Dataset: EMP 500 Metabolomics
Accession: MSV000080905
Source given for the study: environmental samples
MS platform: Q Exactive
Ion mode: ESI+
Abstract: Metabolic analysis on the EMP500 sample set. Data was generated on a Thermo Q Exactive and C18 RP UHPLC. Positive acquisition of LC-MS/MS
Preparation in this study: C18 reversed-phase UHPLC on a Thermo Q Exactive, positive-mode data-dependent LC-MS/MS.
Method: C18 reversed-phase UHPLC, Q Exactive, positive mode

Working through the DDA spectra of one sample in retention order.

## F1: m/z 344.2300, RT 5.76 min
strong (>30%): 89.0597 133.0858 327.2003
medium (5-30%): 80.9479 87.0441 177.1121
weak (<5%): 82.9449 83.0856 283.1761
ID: heptaethylene glycol, OCCOCCOCCOCCOCCOCCOCCO; C14H30O8, [M+NH4]+. No standard was run. Likely class: Organooxygen compounds. (p = 0.96).
Possible structures for C14H30O8 [M+NH4]+ (probability): heptaethylene glycol, OCCOCCOCCOCCOCCOCCOCCO: 0.96; none of these: 0.04
Peak formulas, by exact mass: 87.0441 C4H7O2+; 89.0597 C4H9O2+; 133.0858 C6H13O3+; 177.1121 C8H17O4+; 327.2003 C14H31O8+ (loss of NH3)

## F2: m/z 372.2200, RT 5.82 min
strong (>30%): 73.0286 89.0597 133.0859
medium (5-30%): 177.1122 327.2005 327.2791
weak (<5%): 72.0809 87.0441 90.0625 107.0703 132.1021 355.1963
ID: C15H34NO9+; most likely C15H30O9 as [M+NH4]+. No structure assigned. Likely class: Carboxylic acids and derivatives. (p = 0.99).
Possible structures for C15H30O9 [M+NH4]+ (probability): O=COCCOCCOCCOCCOCCOCCOCCO (in silico): 0.22; O=C(O)CCOCCOCCOCCOCCOCCOCCO: 0.05; none of these: 0.73
Peak formulas, by exact mass: 73.0286 C3H5O2+; 89.0597 C4H9O2+; 133.0859 C6H13O3+; 177.1122 C8H17O4+; 327.2005 C14H31O8+ (loss of CH3NO)

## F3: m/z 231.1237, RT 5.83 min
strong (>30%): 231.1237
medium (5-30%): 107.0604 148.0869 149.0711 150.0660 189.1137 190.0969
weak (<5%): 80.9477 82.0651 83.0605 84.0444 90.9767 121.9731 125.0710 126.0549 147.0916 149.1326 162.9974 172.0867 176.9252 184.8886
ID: The ion is C12H15N4O+. (p = 1.00).
Peak formulas, by exact mass: 82.0651 C5H8N+; 83.0605 C4H7N2+; 84.0444 C4H6NO+; 107.0604 C6H7N2+; 125.0710 C6H9N2O+; 147.0916 C9H11N2+ (loss of C3H4N2O); 148.0869 C8H10N3+ (loss of C4H5NO); 149.0711 C8H9N2O+ (loss of C4H6N2); 150.0660 C7H8N3O+ (loss of C5H7N); 172.0867 C10H10N3+ (loss of C2H5NO); 189.1137 C10H13N4+ (loss of C2H2O); 190.0969 C10H12N3O+ (loss of C2H3N); 231.1237 C12H15N4O+ precursor

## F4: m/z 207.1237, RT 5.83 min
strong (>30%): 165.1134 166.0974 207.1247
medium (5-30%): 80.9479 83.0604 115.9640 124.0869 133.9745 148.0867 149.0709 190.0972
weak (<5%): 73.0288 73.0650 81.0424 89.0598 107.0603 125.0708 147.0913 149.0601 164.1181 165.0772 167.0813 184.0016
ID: The ion is C10H15N4O+. (p = 1.00).
Peak formulas, by exact mass: 73.0650 C4H9O+; 83.0604 C4H7N2+; 124.0869 C6H10N3+ (loss of C4H5NO); 125.0708 C6H9N2O+ (loss of C4H6N2); 148.0867 C8H10N3+ (loss of C2H5NO); 149.0709 C8H9N2O+ (loss of C2H6N2); 165.0772 C7H9N4O+ (loss of C3H6); 165.1134 C8H13N4+ (loss of C2H2O); 166.0974 C8H12N3O+ (loss of C2H3N); 190.0972 C10H12N3O+ (loss of NH3); 207.1247 C10H15N4O+ precursor

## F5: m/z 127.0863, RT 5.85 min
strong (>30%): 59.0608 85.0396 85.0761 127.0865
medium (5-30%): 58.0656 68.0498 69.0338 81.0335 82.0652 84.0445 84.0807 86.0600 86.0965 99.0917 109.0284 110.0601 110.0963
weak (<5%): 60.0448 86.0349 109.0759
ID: C6H11N2O+; most likely C6H10N2O as [M+H]+. No structure assigned. (p = 0.92).
Possible structures for C6H10N2O [M+H]+ (probability): 2,4-dimethyl-4,5-dihydro-1H-pyrimidin-6-one, CC1=NC(C)CC(=O)N1: 0.51; 2,5-dimethyl-4,5-dihydro-1H-pyrimidin-6-one, CC1=NCC(C)C(=O)N1: 0.12; 2-methyl-1,4,5,6-tetrahydro-1,3-diazepin-7-one, CC1=NCCCC(=O)N1: 0.05; none of these: 0.32
Peak formulas, by exact mass: 58.0656 C3H8N+ (loss of C3H3NO); 59.0608 C2H7N2+ (loss of C4H4O); 60.0448 C2H6NO+ (loss of C4H5N); 68.0498 C4H6N+ (loss of C2H5NO); 69.0338 C4H5O+ (loss of C2H6N2); 81.0335 C5H5O+ (loss of CH6N2); 82.0652 C5H8N+ (loss of CH3NO); 84.0445 C4H6NO+ (loss of C2H5N); 84.0807 C5H10N+ (loss of HNCO); 85.0396 C3H5N2O+ (loss of C3H6); 85.0761 C4H9N2+ (loss of C2H2O); 86.0600 C4H8NO+ (loss of C2H3N); 99.0917 C5H11N2+ (loss of CO); 109.0759 C6H9N2+ (loss of H2O); 110.0601 C6H8NO+ (loss of NH3); 127.0865 C6H11N2O+ precursor

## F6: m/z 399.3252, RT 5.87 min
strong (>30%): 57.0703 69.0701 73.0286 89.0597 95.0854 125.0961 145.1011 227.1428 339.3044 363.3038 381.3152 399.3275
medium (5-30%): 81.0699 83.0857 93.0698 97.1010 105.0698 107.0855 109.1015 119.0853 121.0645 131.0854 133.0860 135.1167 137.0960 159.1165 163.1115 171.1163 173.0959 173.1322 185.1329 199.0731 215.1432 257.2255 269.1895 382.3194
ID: The ion is C27H43O2+. (p = 0.97).
Possible structures (probability): CC(C)CCCC(C)C1CCC2C3C(O)C=C4CC(=O)CCC4(C)C3CC(O)C12C as [M+H-H2O]+: 0.24; CC(C)CCCC(C)C1CCC2C3=CCC4CC(=O)CCC4(C)C3C(=O)CC21C as [M+H]+: 0.07; Calcitriol, C=C1C(=CC=C2CCCC3(C)C2CCC3C(C)CCCC(C)(C)O)CC(O)CC1O as [M+H-H2O]+: 0.06; 9,10-seco-5,7,10(19),22-cholestatetraene-1,3-diol, C=C1C(=CC=C2CCCC3(C)C2CCC3C(C)C=CCC(C)C)CC(O)CC1O as [M+H]+: 0.06; C=C1CCC(O)CC1=CC=C1CCCC2(C)C1C(=O)CC2C(C)CCCC(C)C as [M+H]+: 0.05; none of these: 0.52
Peak formulas, by exact mass: 57.0703 C4H9+; 69.0701 C5H9+; 73.0286 C3H5O2+; 81.0699 C6H9+; 83.0857 C6H11+; 93.0698 C7H9+; 95.0854 C7H11+; 97.1010 C7H13+; 105.0698 C8H9+; 107.0855 C8H11+; 109.1015 C8H13+; 119.0853 C9H11+; 121.0645 C8H9O+; 125.0961 C8H13O+; 131.0854 C10H11+; 135.1167 C10H15+; 137.0960 C9H13O+; 145.1011 C11H13+; 159.1165 C12H15+; 163.1115 C11H15O+; 171.1163 C13H15+; 173.0959 C12H13O+; 173.1322 C13H17+; 185.1329 C14H17+; 215.1432 C15H19O+; 227.1428 C16H19O+; 257.2255 C19H29+; 269.1895 C19H25O+; 339.3044 C25H39+ (loss of C2H4O2); 363.3038 C27H39+ (loss of 2 H2O); 381.3152 C27H41O+ (loss of H2O); 399.3275 C27H43O2+ precursor

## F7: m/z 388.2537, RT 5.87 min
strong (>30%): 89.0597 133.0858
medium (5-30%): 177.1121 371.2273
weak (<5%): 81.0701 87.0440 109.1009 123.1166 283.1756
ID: Octaethylene glycol, OCCOCCOCCOCCOCCOCCOCCOCCO; C16H34O9, [M+NH4]+. No standard was run. Likely class: Organooxygen compounds. (p = 0.91).
Possible structures for C16H34O9 [M+NH4]+ (probability): Octaethylene glycol, OCCOCCOCCOCCOCCOCCOCCOCCO: 0.91; none of these: 0.09
Peak formulas, by exact mass: 89.0597 C4H9O2+; 133.0858 C6H13O3+; 177.1121 C8H17O4+; 371.2273 C16H35O9+ (loss of NH3)

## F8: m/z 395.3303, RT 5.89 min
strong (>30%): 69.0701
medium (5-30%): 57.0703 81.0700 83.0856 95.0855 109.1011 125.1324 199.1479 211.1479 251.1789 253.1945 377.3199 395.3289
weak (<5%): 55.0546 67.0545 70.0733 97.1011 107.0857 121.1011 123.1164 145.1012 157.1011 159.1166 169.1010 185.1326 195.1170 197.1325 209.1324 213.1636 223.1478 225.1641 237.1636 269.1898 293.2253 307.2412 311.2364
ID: The ion is C28H43O+. Likely class: Steroids and steroid derivatives. (p = 1.00).
Peak formulas, by exact mass: 55.0546 C4H7+; 57.0703 C4H9+; 67.0545 C5H7+; 69.0701 C5H9+; 81.0700 C6H9+; 83.0856 C6H11+; 95.0855 C7H11+; 109.1011 C8H13+; 125.1324 C9H17+; 157.1011 C12H13+; 197.1325 C15H17+; 199.1479 C15H19+; 211.1479 C16H19+; 251.1789 C19H23+; 253.1945 C19H25+; 269.1898 C19H25O+; 293.2253 C22H29+; 311.2364 C22H31O+ (loss of C6H12); 377.3199 C28H41+ (loss of H2O); 395.3289 C28H43O+ precursor

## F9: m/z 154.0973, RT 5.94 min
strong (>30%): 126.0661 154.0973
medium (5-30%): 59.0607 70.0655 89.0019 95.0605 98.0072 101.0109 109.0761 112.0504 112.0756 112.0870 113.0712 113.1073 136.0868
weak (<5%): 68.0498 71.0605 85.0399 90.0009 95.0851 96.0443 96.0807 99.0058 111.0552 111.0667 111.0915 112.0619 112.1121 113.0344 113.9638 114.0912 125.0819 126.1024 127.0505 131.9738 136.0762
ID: C7H12N3O+; most likely C7H11N3O as [M+H]+. No structure assigned. (p = 0.85).
Possible structures for C7H11N3O [M+H]+ (probability): N-Acetylhistamine, CC(=O)NCCc1c[nH]cn1: 0.24; none of these: 0.76
Peak formulas, by exact mass: 59.0607 C2H7N2+ (loss of C5H5NO); 68.0498 C4H6N+ (loss of C3H6N2O); 70.0655 C4H8N+ (loss of C3H4N2O); 95.0605 C5H7N2+ (loss of C2H5NO); 96.0807 C6H10N+ (loss of CH2N2O); 109.0761 C6H9N2+ (loss of CH3NO); 111.0915 C6H11N2+ (loss of HNCO); 112.0504 C4H6N3O+ (loss of C3H6); 112.0756 C6H10NO+ (loss of CH2N2); 112.0870 C5H10N3+ (loss of C2H2O); 113.0712 C5H9N2O+ (loss of C2H3N); 126.0661 C5H8N3O+ (loss of C2H4); 136.0868 C7H10N3+ (loss of H2O); 154.0973 C7H12N3O+ precursor

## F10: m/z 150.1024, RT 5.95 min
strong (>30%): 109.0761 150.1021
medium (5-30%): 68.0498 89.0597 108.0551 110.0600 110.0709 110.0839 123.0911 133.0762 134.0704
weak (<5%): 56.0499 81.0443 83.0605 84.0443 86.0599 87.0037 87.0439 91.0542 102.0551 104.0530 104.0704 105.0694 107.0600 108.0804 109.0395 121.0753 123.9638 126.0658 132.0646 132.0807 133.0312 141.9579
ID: The ion is C8H12N3+. (p = 1.00).
Peak formulas, by exact mass: 56.0499 C3H6N+ (loss of C5H6N2); 68.0498 C4H6N+ (loss of C4H6N2); 81.0443 C4H5N2+ (loss of C4H7N); 83.0605 C4H7N2+ (loss of C4H5N); 91.0542 C7H7+ (loss of CH5N3); 107.0600 C6H7N2+ (loss of C2H5N); 108.0551 C5H6N3+ (loss of C3H6); 108.0804 C7H10N+ (loss of CH2N2); 109.0761 C6H9N2+ (loss of C2H3N); 110.0709 C5H8N3+ (loss of C3H4); 121.0753 C7H9N2+ (loss of CH3N); 123.0911 C7H11N2+ (loss of HCN); 133.0762 C8H9N2+ (loss of NH3); 134.0704 C7H8N3+ (loss of CH4); 150.1021 C8H12N3+ precursor

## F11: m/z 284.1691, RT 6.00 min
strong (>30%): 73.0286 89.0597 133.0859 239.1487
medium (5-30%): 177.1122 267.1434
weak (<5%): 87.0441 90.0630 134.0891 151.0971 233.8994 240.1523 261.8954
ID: C11H26NO7+; most likely C11H22O7 as [M+NH4]+. No structure assigned. Likely class: Carboxylic acids and derivatives. (p = 0.94).
Possible structures for C11H22O7 [M+NH4]+ (probability): O=COCCOCCOCCOCCOCCO (in silico): 0.21; none of these: 0.79
Peak formulas, by exact mass: 73.0286 C3H5O2+; 89.0597 C4H9O2+; 133.0859 C6H13O3+; 177.1122 C8H17O4+; 239.1487 C10H23O6+ (loss of CH3NO); 267.1434 C11H23O7+ (loss of NH3)

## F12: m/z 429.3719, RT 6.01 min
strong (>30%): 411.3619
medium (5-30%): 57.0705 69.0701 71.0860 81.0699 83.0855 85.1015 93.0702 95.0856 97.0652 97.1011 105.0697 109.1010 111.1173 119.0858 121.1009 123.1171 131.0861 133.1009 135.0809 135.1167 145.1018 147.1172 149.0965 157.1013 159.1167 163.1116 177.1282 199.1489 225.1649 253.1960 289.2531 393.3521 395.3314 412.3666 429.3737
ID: C29H49O2+; most likely C29H48O2 as [M+H]+. No structure assigned. Likely class: Steroids and steroid derivatives. (p = 0.74).
Possible structures for C29H48O2 [M+H]+ (probability): 6alpha-hydroxystigmast-4-en-3-one, CCC(CCC(C)C1CCC2C3CC(O)C4=CC(=O)CCC4(C)C3CCC12C)C(C)C: 0.13; CCC(CCC(C)C1CCC2C3C(=O)C=C4CC(O)CCC4(C)C3CCC12C)C(C)C: 0.08; none of these: 0.79
Peak formulas, by exact mass: 57.0705 C4H9+; 69.0701 C5H9+; 71.0860 C5H11+; 81.0699 C6H9+; 83.0855 C6H11+; 85.1015 C6H13+; 93.0702 C7H9+; 95.0856 C7H11+; 97.0652 C6H9O+; 97.1011 C7H13+; 105.0697 C8H9+; 109.1010 C8H13+; 111.1173 C8H15+; 119.0858 C9H11+; 121.1009 C9H13+; 123.1171 C9H15+; 131.0861 C10H11+; 133.1009 C10H13+; 135.0809 C9H11O+; 135.1167 C10H15+; 145.1018 C11H13+; 147.1172 C11H15+; 149.0965 C10H13O+; 157.1013 C12H13+; 159.1167 C12H15+; 163.1116 C11H15O+; 177.1282 C12H17O+; 199.1489 C15H19+; 225.1649 C17H21+; 289.2531 C20H33O+; 393.3521 C29H45+ (loss of 2 H2O); 395.3314 C28H43O+ (loss of CH6O); 411.3619 C29H47O+ (loss of H2O); 429.3737 C29H49O2+ precursor

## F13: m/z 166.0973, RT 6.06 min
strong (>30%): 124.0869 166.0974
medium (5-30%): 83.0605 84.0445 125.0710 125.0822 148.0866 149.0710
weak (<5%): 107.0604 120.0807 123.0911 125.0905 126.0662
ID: The ion is C8H12N3O+. (p = 0.99).
Peak formulas, by exact mass: 83.0605 C4H7N2+ (loss of C4H5NO); 84.0445 C4H6NO+ (loss of C4H6N2); 124.0869 C6H10N3+ (loss of C2H2O); 125.0710 C6H9N2O+ (loss of C2H3N); 148.0866 C8H10N3+ (loss of H2O); 149.0710 C8H9N2O+ (loss of NH3); 166.0974 C8H12N3O+ precursor

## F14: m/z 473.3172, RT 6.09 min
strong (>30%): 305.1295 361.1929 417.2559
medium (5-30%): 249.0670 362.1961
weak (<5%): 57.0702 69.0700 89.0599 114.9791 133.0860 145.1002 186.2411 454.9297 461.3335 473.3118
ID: C29H46O3P+; most likely C29H45O3P as [M+H]+. No structure assigned. Likely class: Benzene and substituted derivatives. (p = 0.92).
Possible structures for C29H45O3P [M+H]+ (probability): CC(C)(C)c1ccc(OP(C)(=O)Oc2ccc(C(C)(C)C)cc2C(C)(C)C)c(C(C)(C)C)c1: 0.25; bis(2,4-ditert-butylphenyl) methyl phosphite, COP(Oc1ccc(C(C)(C)C)cc1C(C)(C)C)Oc1ccc(C(C)(C)C)cc1C(C)(C)C: 0.14; Cc1cc(C(C)(C)C)c(OP(O)Oc2ccc(C(C)(C)C)cc2C(C)(C)C)c(C(C)(C)C)c1: 0.11; none of these: 0.50
Peak formulas, by exact mass: 57.0702 C4H9+; 249.0670 C13H14O3P+; 305.1295 C17H22O3P+; 361.1929 C21H30O3P+; 417.2559 C25H38O3P+ (loss of C4H8)

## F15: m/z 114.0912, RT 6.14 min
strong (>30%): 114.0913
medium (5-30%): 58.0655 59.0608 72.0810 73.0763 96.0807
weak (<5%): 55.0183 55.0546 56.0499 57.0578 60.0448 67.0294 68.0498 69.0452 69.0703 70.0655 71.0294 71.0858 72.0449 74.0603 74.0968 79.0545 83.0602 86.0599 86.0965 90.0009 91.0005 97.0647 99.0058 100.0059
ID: The ion is C6H12NO+. (p = 0.99).
Peak formulas, by exact mass: 55.0546 C4H7+ (loss of C2H5NO); 56.0499 C3H6N+ (loss of C3H6O); 58.0655 C3H8N+ (loss of C3H4O); 60.0448 C2H6NO+ (loss of C4H6); 68.0498 C4H6N+ (loss of C2H6O); 69.0703 C5H9+ (loss of CH3NO); 70.0655 C4H8N+ (loss of C2H4O); 71.0858 C5H11+ (loss of HNCO); 72.0449 C3H6NO+ (loss of C3H6); 72.0810 C4H10N+ (loss of C2H2O); 74.0603 C3H8NO+ (loss of C3H4); 79.0545 C6H7+ (loss of H2O + NH3); 86.0599 C4H8NO+ (loss of C2H4); 86.0965 C5H12N+ (loss of CO); 96.0807 C6H10N+ (loss of H2O); 97.0647 C6H9O+ (loss of NH3); 114.0913 C6H12NO+ precursor

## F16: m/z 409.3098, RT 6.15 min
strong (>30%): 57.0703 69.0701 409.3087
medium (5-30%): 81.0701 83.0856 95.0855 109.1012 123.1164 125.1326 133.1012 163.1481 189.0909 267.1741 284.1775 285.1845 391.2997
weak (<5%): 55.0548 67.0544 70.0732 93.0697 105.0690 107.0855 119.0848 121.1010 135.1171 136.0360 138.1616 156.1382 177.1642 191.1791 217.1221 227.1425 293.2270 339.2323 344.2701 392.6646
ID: C28H41O2+; most likely C28H40O2 as [M+H]+. No structure assigned. Likely class: Steroids and steroid derivatives. (p = 0.78).
Possible structures for C28H40O2 [M+H]+ (probability): ganodesterone, CC(C)C(C)C=CC(C)C1CCC2C3=CC(=O)C4=CC(=O)CCC4(C)C3CCC21C: 0.14; CC(C)C(C)C=CC(C)C1CCC2C3=C(CCC21C)C1(C)CCC(=O)CC1=CC3=O (in silico): 0.10; none of these: 0.76
Peak formulas, by exact mass: 57.0703 C4H9+; 67.0544 C5H7+; 69.0701 C5H9+; 81.0701 C6H9+; 83.0856 C6H11+; 95.0855 C7H11+; 109.1012 C8H13+; 123.1164 C9H15+; 125.1326 C9H17+; 133.1012 C10H13+; 163.1481 C12H19+; 189.0909 C12H13O2+; 267.1741 C19H23O+; 284.1775 C19H24O2+•; 285.1845 C19H25O2+; 293.2270 C22H29+; 391.2997 C28H39O+ (loss of H2O); 409.3087 C28H41O2+ precursor

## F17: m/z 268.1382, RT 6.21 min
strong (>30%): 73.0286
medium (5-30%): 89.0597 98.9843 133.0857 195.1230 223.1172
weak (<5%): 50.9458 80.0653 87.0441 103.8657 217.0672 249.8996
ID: C10H22NO7+; most likely C10H18O7 as [M+NH4]+. No structure assigned. Likely class: Carboxylic acids and derivatives. (p = 0.97).
Possible structures for C10H18O7 [M+NH4]+ (probability): 2-[2-[2-(2-formyloxyethoxy)ethoxy]ethoxy]ethyl formate, O=COCCOCCOCCOCCOC=O: 0.44; O=CC(=O)OCCOCCOCCOCCO (in silico): 0.06; none of these: 0.50
Peak formulas, by exact mass: 73.0286 C3H5O2+; 89.0597 C4H9O2+; 133.0857 C6H13O3+; 195.1230 C8H19O5+ (loss of C2H3NO2); 223.1172 C9H19O6+ (loss of CH3NO)

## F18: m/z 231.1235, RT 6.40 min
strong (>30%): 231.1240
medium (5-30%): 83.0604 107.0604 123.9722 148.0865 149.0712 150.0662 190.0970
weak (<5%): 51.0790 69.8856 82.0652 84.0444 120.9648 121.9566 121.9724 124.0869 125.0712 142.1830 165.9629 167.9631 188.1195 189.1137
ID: The ion is C12H15N4O+. (p = 0.97).
Peak formulas, by exact mass: 82.0652 C5H8N+; 83.0604 C4H7N2+; 84.0444 C4H6NO+; 107.0604 C6H7N2+; 124.0869 C6H10N3+; 125.0712 C6H9N2O+; 148.0865 C8H10N3+ (loss of C4H5NO); 149.0712 C8H9N2O+ (loss of C4H6N2); 150.0662 C7H8N3O+ (loss of C5H7N); 189.1137 C10H13N4+ (loss of C2H2O); 190.0970 C10H12N3O+ (loss of C2H3N); 231.1240 C12H15N4O+ precursor
